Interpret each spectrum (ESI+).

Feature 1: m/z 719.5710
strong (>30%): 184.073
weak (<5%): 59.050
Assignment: Likely formula C39H79N2O7P ([M+H]+, ion C39H80N2O7P+). Confidence 0.91.
Annotated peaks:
  184.073 C5H15NO4P+

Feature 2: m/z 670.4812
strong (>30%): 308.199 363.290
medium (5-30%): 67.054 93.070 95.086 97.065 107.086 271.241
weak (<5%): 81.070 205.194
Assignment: Ion formula C37H69NO7P+; adduct and structure open. Likely class: Glycerophospholipids. Confidence 0.99.
Annotated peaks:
  363.290 C23H39O3+
  308.199 C14H31NO4P+
  271.241 C20H31+
  205.194 C15H25+
  107.086 C8H11+
  97.065 C6H9O+
  95.086 C7H11+
  93.070 C7H9+
  81.070 C6H9+
  67.054 C5H7+

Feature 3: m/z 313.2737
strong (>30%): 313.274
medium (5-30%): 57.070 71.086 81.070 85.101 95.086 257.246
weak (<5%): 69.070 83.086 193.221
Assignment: Ion formula C19H37O3+; adduct and structure open. Likely class: Glycerolipids. May be an in-source fragment. Confidence 1.00.
Annotated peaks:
  313.274 C19H37O3+ precursor
  95.086 C7H11+
  85.101 C6H13+
  83.086 C6H11+
  81.070 C6H9+
  71.086 C5H11+
  69.070 C5H9+
  57.070 C4H9+

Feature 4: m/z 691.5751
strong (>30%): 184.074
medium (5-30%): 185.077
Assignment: Likely formula C38H79N2O6P ([M+H]+, ion C38H80N2O6P+). Likely class: Sphingolipids. Confidence 0.94.
Annotated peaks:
  184.074 C5H15NO4P+

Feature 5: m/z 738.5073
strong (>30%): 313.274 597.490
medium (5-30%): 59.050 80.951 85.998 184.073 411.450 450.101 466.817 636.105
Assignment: Ion formula C41H73NO8P+; adduct and structure open. Likely class: Glycerophospholipids. Confidence 1.00.
Annotated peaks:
  597.490 C39H65O4+
  313.274 C19H37O3+
  184.073 C5H15NO4P+
  59.050 C3H7O+

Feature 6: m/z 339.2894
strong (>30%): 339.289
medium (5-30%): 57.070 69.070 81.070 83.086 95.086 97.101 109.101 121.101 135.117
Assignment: Ion formula C21H39O3+; adduct and structure open. Likely class: Glycerolipids. May be an in-source fragment. Confidence 1.00.
Annotated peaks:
  339.289 C21H39O3+ precursor
  135.117 C10H15+
  121.101 C9H13+
  109.101 C8H13+
  97.101 C7H13+
  95.086 C7H11+
  83.086 C6H11+
  81.070 C6H9+
  69.070 C5H9+
  57.070 C4H9+

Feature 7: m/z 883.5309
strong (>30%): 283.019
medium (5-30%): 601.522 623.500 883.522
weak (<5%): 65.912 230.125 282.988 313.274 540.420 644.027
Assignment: Likely formula C45H81O13P ([M+Na]+, ion C45H81NaO13P+). Likely class: Glycerophospholipids. Confidence 0.96.
Annotated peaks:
  883.522 C45H81NaO13P+ precursor
  601.522 C39H69O4+
  313.274 C19H37O3+
  283.019 C6H13NaO9P+

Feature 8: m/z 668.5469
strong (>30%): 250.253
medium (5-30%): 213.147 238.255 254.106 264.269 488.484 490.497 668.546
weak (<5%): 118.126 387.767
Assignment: Likely formula C39H75NO8 ([M+H-H2O]+, ion C39H74NO7+). Confidence 0.96.
Annotated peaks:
  668.546 C39H74NO7+ precursor
  490.497 C33H64NO+
  488.484 C33H62NO+
  264.269 C18H34N+
  250.253 C17H32N+

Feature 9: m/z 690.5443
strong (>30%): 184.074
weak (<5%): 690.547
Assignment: Ion formula C38H77NO7P+; adduct and structure open. Likely class: Glycerophospholipids. Confidence 0.99.
Annotated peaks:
  690.547 C38H77NO7P+ precursor
  184.074 C5H15NO4P+

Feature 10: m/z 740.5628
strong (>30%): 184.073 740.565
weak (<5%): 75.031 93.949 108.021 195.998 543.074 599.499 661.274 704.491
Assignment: ether phosphatidylcholine; PC O-34:4; C42H78NO7P; [M+H]+.
Annotated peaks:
  740.565 C42H79NO7P+ precursor
  184.073 C5H15NO4P+

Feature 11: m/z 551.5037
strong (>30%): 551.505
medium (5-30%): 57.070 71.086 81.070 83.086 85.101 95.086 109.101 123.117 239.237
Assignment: Ion formula C35H67O4+; adduct and structure open. Likely class: Glycerolipids. Confidence 1.00.
Annotated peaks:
  551.505 C35H67O4+ precursor
  239.237 C16H31O+
  123.117 C9H15+
  109.101 C8H13+
  95.086 C7H11+
  85.101 C6H13+
  83.086 C6H11+
  81.070 C6H9+
  71.086 C5H11+
  57.070 C4H9+

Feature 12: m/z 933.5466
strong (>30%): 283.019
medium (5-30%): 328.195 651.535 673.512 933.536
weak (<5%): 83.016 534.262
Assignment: [M+Na]+ of PI 40:6, C49H83O13P. Confidence 0.96.
Annotated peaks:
  283.019 C6H13NaO9P+

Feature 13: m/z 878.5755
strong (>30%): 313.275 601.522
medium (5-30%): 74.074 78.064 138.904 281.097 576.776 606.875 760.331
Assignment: PI 36:3, C45H81O13P, [M+NH4]+; phosphatidylinositol by its class-specific fragments. Sum composition; the individual chains are not resolved.
Annotated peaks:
  601.522 C39H69O4+
  313.275 C19H37O3+
  281.097 C21H13O+

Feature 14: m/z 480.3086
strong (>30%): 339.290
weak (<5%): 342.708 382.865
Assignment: LPE 18:1, C23H46NO7P, [M+H]+; lysophosphatidylethanolamine by its class-specific fragments.
Annotated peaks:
  339.290 C21H39O3+

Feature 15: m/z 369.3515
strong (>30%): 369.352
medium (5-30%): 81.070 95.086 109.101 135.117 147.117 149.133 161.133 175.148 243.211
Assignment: Ion formula C27H45+; adduct and structure open. Likely class: Steroids and steroid derivatives. Confidence 1.00.
Annotated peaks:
  369.352 C27H45+ precursor
  243.211 C18H27+
  175.148 C13H19+
  161.133 C12H17+
  149.133 C11H17+
  147.117 C11H15+
  135.117 C10H15+
  109.101 C8H13+
  95.086 C7H11+
  81.070 C6H9+

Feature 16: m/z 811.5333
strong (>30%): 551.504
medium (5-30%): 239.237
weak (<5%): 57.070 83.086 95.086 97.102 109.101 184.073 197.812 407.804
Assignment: Likely formula C41H79O13P ([M+H]+, ion C41H80O13P+). Likely class: Glycerophospholipids. Confidence 0.95.
Annotated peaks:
  551.504 C35H67O4+
  239.237 C16H31O+

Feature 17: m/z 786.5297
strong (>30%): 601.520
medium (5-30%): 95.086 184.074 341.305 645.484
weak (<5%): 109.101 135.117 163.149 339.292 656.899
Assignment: [M+H]+ of PS 36:3, C42H76NO10P (rule-based lipid annotation). Sum composition; the individual chains are not resolved.
Annotated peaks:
  645.484 C36H70O7P+
  601.520 C39H69O4+
  341.305 C21H41O3+
  109.101 C8H13+
  95.086 C7H11+

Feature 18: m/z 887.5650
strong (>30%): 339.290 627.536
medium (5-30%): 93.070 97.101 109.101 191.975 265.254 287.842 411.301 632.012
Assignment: Likely formula C47H83O13P ([M+H]+, ion C47H84O13P+). Likely class: Glycerophospholipids. Confidence 0.94.
Annotated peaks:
  627.536 C41H71O4+
  411.301 C24H44O3P+
  339.290 C21H39O3+
  265.254 C18H33O+
  109.101 C8H13+
  97.101 C7H13+
  93.070 C7H9+

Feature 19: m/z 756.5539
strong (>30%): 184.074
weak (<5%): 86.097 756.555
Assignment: Likely formula C42H78NO8P ([M+H]+, ion C42H79NO8P+). Likely class: Glycerophospholipids. Confidence 0.95.
Annotated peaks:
  756.555 C42H79NO8P+ precursor
  184.074 C5H15NO4P+

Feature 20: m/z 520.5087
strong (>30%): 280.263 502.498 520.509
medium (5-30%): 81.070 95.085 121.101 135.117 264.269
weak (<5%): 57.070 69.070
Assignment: Ion formula C34H66NO2+; adduct and structure open. Confidence 0.97.
Annotated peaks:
  520.509 C34H66NO2+ precursor
  502.498 C34H64NO+ (loss of H2O)
  280.263 C18H34NO+
  264.269 C18H34N+
  135.117 C10H15+
  121.101 C9H13+
  95.085 C7H11+
  81.070 C6H9+

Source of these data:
Source: Homo sapiens
Mass spectrometer: Thermo Q Exactive Orbitrap
Material: LNCaP AI cells
Extract: butanol-methanol (1:1)
Strain: LNCaP AI
Method: positive polarity, reversed-phase C18
This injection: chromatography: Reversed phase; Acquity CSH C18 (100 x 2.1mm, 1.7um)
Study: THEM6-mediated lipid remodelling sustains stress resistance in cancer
